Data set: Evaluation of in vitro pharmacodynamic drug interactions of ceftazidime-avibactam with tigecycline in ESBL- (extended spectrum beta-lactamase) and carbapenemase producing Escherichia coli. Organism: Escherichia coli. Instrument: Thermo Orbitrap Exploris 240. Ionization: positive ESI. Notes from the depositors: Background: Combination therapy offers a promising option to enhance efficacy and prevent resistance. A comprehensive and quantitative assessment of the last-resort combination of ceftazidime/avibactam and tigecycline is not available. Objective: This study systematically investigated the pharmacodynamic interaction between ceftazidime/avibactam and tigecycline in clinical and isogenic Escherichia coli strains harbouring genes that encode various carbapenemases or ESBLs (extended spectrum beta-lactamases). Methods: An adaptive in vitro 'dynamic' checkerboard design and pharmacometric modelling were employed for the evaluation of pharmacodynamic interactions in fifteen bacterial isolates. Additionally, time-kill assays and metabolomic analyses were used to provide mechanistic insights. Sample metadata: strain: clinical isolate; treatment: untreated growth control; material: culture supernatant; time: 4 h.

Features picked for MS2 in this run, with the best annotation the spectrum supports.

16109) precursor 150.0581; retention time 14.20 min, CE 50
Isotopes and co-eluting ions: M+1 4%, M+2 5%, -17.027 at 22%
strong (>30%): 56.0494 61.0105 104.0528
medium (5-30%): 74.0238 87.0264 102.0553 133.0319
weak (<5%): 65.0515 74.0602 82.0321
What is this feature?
Neutral formula C5H11NO2S ([M+H]+); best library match Methionine, SMILES CSCCC(N)C(=O)O. A positional isomer or stereoisomer could give the same spectrum. Compound class: Organic acids and derivatives / Carboxylic acids and derivatives.

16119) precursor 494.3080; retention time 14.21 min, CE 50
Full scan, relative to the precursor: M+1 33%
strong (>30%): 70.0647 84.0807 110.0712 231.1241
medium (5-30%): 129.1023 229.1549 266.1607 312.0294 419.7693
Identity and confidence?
Likely formula C23H39N7O5 ([M+H]+, ion C23H40N7O5+). Likely class: Polypeptides.
Ranked candidates for C23H39N7O5 [M+H]+: 0.06 CCC(C)C(NC(=O)C1CCCN1C(=O)C(Cc1cnc[nH]1)NC(=O)C(N)CCCCN)C(=O)O (in silico) | 0.06 CC(C)CC(NC(=O)C1CCCN1C(=O)C(Cc1cnc[nH]1)NC(=O)C(N)CCCCN)C(=O)O (in silico) | 0.88 something else

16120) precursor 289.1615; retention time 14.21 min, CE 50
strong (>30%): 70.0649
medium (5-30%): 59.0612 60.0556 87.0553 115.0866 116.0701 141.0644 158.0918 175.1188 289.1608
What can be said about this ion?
Likely formula C10H20N6O4 ([M+H]+, ion C10H21N6O4+). Likely class: Carboxylic acids and derivatives.
Ranked candidates for C10H20N6O4 [M+H]+: 0.30 NC(=O)CC(N)C(=O)OC(=O)C(N)CCCN=C(N)N | 0.70 something else

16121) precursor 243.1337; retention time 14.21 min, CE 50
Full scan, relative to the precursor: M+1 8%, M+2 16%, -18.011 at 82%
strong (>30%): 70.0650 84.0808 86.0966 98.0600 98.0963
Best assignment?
Composition C11H19N2O4+; not identified further.

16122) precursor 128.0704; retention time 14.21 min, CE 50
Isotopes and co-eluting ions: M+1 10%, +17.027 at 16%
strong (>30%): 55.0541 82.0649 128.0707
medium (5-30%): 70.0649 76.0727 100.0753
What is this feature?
Composition C6H10NO2+; not identified further.
Ranked candidates: 0.16 O=C(O)C1=NCCCC1 as [M+H]+ | 0.07 Isoguvacine, O=C(O)C1=CCNCC1 as [M+H]+ | 0.04 O=C(O)C1CCC(O)CN1 as [M+H-H2O]+ | 0.04 4-Methylene-proline, C=C1CNC(C(=O)O)C1 as [M+H]+ | 0.69 something else
